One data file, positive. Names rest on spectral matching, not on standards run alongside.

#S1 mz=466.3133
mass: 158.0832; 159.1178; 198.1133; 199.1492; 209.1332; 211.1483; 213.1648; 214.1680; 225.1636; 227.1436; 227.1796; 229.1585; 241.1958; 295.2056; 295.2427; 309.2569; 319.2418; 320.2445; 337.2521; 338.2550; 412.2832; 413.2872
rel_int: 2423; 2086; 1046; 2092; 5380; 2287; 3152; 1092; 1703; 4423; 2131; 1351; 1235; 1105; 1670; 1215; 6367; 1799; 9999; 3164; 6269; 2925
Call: C26H43NO6, [M+H]+: glycocholic acid or an isomer (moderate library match). C1CC2C3C(O)CC4CC(O)CCC4(C)C3CC(O)C2(C)C1C(C)CCC(=O)NCC(=O)O. RT = 594 s.
Fragment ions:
- 337.2521 = C24H33O+
- 319.2418 = C24H31+
- 241.1958 = C18H25+
- 229.1585 = C16H21O+
- 227.1796 = C17H23+
- 227.1436 = C16H19O+
- 225.1636 = C17H21+
- 213.1648 = C16H21+
- 211.1483 = C16H19+
- 209.1332 = C16H17+
- 199.1492 = C15H19+
- 159.1178 = C12H15+
- 158.0832 = C7H12NO3+

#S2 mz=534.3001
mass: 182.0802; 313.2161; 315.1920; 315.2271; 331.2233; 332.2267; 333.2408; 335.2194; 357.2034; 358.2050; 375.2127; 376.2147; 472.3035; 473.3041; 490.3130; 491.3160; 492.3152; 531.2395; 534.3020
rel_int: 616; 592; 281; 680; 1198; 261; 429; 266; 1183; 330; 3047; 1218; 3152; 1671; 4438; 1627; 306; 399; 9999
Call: C27H45NNaO8+; most likely C27H45NO8 as [M+Na]+. No structure assigned. RT = 656 s.
Fragment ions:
- 534.3020 = precursor
- 490.3130 = C26H45NNaO6+ (loss of CO2)
- 472.3035 = C26H43NNaO5+ (loss of CH2O3)
- 375.2127 = C20H32NaO5+
- 357.2034 = C20H30NaO4+
- 331.2233 = C19H32NaO3+
- 315.2271 = C19H32NaO2+
- 315.1920 = C18H28NaO3+

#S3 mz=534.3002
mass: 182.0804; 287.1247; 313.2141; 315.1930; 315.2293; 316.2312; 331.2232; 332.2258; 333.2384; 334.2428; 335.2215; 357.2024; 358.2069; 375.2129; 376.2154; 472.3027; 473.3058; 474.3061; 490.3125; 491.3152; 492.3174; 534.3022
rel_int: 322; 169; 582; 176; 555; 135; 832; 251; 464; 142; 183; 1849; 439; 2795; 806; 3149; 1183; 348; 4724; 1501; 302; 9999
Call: C27H45NNaO8+; most likely C27H45NO8 as [M+Na]+. No structure assigned. RT = 653 s.
Fragment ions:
- 534.3022 = precursor
- 490.3125 = C26H45NNaO6+ (loss of CO2)
- 472.3027 = C26H43NNaO5+ (loss of CH2O3)
- 375.2129 = C20H32NaO5+
- 357.2024 = C20H30NaO4+
- 333.2384 = C19H34NaO3+
- 331.2232 = C19H32NaO3+

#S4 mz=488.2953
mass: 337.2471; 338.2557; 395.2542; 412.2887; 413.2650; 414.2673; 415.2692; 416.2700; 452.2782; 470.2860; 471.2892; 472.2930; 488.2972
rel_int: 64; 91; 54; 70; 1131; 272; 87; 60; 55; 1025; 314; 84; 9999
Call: The ion is C26H43NNaO6+. RT = 589 s.
Fragment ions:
- 488.2972 = precursor
- 470.2860 = C26H41NNaO5+ (loss of H2O)
- 413.2650 = C24H38NaO4+ (loss of C2H5NO2)
- 412.2887 = C26H38NO3+ (loss of H5NaO3)
- 395.2542 = C24H36NaO3+ (loss of C2H7NO3)
- 338.2557 = C16H36NO6+

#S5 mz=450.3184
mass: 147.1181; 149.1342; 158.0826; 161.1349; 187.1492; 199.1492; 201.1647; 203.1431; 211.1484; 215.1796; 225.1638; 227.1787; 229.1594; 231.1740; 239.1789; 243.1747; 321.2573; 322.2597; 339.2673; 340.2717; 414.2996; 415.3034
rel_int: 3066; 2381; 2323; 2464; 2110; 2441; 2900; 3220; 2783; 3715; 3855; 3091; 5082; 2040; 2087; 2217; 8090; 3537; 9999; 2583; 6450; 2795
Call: C26H43NO5, seen as [M+H]+. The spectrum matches glycodeoxycholic acid, CC(CCC(=O)NCC(=O)O)C1CCC2C3CCC4CC(O)CCC4(C)C3CC(O)C12C (MSI level 2). The spectrum does not separate it from Glycohyodeoxycholic acid (CC(CCC(=O)NCC(=O)O)C1CCC2C3CC(O)C4CC(O)CCC4(C)C3CCC12C). RT = 644 s.
Fragment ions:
- 414.2996 = C26H40NO3+ (loss of 2 H2O)
- 339.2673 = C24H35O+
- 321.2573 = C24H33+
- 243.1747 = C17H23O+
- 239.1789 = C18H23+
- 231.1740 = C16H23O+
- 229.1594 = C16H21O+
- 227.1787 = C17H23+
- 225.1638 = C17H21+
- 215.1796 = C16H23+
- 211.1484 = C16H19+
- 203.1431 = C14H19O+
- 201.1647 = C15H21+
- 199.1492 = C15H19+
- 187.1492 = C14H19+
- 161.1349 = C12H17+
- 158.0826 = C7H12NO3+
- 149.1342 = C11H17+
- 147.1181 = C11H15+

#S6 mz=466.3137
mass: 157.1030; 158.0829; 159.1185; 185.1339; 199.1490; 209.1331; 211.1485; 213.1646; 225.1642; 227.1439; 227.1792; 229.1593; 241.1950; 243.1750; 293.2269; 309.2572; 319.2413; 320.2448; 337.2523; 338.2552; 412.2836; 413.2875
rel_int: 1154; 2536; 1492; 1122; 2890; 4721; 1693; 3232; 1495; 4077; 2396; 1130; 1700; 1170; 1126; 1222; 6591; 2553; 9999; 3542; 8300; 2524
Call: Tentative: glycocholic acid (C26H43NO6, [M+H]+), CC(CCC(=O)NCC(=O)O)C1CCC2C3C(O)CC4CC(O)CCC4(C)C3CC(O)C12C, or a close isomer. RT = 590 s.
Fragment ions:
- 412.2836 = C26H38NO3+ (loss of 3 H2O)
- 337.2523 = C24H33O+
- 319.2413 = C24H31+
- 243.1750 = C17H23O+
- 241.1950 = C18H25+
- 229.1593 = C16H21O+
- 227.1792 = C17H23+
- 227.1439 = C16H19O+
- 225.1642 = C17H21+
- 213.1646 = C16H21+
- 211.1485 = C16H19+
- 209.1331 = C16H17+
- 199.1490 = C15H19+
- 185.1339 = C14H17+
- 159.1185 = C12H15+
- 158.0829 = C7H12NO3+
- 157.1030 = C12H13+

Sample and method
Species: Streptomyces
Instrument: Bruker maXis ESI Quadrupole TOF
Study design: Extracts of many Streptomyces strains, mostly insect-associated, were profiled by untargeted LC-MS metabolomics to compare chemical diversity. Each run is a different strain grown on agar, so the design is a strain survey without defined replicate groups.
Sample: extract: methanol, solid phase extraction; material: agar culture extract; medium: YPM agar
Keywords: Streptomyces, Insect-associated
